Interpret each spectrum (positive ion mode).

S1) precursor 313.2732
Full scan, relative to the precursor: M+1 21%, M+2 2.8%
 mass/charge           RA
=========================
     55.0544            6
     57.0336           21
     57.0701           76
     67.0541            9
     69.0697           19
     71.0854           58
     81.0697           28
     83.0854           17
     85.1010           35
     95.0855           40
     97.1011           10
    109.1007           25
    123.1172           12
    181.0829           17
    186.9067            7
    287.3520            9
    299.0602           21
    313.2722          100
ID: Fragment formulas: 95.0855 C7H11+, 85.1010 C6H13+, 71.0854 C5H11+, 57.0701 C4H9+. [M+H-H2O]+ of MG 16:0, C19H38O4. Observed at 499 s.

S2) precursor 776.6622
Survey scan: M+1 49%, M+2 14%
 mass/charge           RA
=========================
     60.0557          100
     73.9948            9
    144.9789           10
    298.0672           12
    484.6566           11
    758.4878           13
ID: Not annotated. Observed at 500 s.

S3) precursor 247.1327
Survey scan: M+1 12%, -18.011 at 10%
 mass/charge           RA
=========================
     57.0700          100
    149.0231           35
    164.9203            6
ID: Main product ions: 149.0231 C8H5O3+, 57.0700 C4H9+. The ion is C15H19O3+. Likely class: Benzene and substituted derivatives. Observed at 502 s.

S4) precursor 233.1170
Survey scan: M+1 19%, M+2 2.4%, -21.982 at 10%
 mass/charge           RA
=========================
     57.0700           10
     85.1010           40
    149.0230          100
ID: Assigned ions: 149.0230 C8H5O3+, 85.1010 C6H13+, 57.0700 C4H9+. The ion is C14H17O3+. Likely class: Benzene and substituted derivatives. Observed at 503 s.

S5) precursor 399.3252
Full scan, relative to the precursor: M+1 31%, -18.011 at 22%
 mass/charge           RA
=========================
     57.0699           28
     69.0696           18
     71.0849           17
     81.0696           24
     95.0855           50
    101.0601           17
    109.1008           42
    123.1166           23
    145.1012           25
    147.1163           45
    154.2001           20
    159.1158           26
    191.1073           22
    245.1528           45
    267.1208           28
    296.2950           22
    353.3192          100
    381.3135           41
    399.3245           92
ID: Peaks explained: 353.3192 C26H41+, 95.0855 C7H11+. Tentative composition C27H43O2+. Likely class: Steroids and steroid derivatives. Observed at 508 s.

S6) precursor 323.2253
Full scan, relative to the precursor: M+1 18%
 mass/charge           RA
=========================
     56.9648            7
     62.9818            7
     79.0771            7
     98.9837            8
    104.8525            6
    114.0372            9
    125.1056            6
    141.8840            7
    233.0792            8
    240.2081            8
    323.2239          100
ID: Unknown. Observed at 509 s.

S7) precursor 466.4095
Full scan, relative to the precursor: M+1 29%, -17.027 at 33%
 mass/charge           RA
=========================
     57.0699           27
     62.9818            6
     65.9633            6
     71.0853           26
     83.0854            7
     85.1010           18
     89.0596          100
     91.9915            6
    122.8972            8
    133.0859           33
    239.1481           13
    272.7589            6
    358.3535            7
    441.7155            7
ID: Main product ions: 239.1481 C10H23O6+, 85.1010 C6H13+, 71.0853 C5H11+, 57.0699 C4H9+. Likely formula C25H52O6 ([M+NH4]+, ion C25H56NO6+). Observed at 510 s.
Candidates for C25H52O6 [M+NH4]+, with the chance of each: CCCCCCCCCCCCCCCOCCOCCOCCOCCOCCO: 30%; other: 70%

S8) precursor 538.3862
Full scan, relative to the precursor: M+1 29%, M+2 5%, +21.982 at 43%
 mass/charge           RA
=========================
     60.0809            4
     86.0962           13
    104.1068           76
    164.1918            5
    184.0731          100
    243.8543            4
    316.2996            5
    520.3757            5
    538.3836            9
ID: Main product ions: 184.0731 C5H15NO4P+, 104.1068 C5H14NO+. Level 3: LPC 19:0 | C27H56NO7P | [M+H]+. Observed at 511 s.

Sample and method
Species: Homo sapiens
Mass spectrometer: Thermo Q Exactive Orbitrap
Genotype: wild type
Treatment: 13C3 serine tracer
Material: lung cancer cells
Method: reversed phase C18, positive mode
Strain: A549
Time: 24 hours
Dataset: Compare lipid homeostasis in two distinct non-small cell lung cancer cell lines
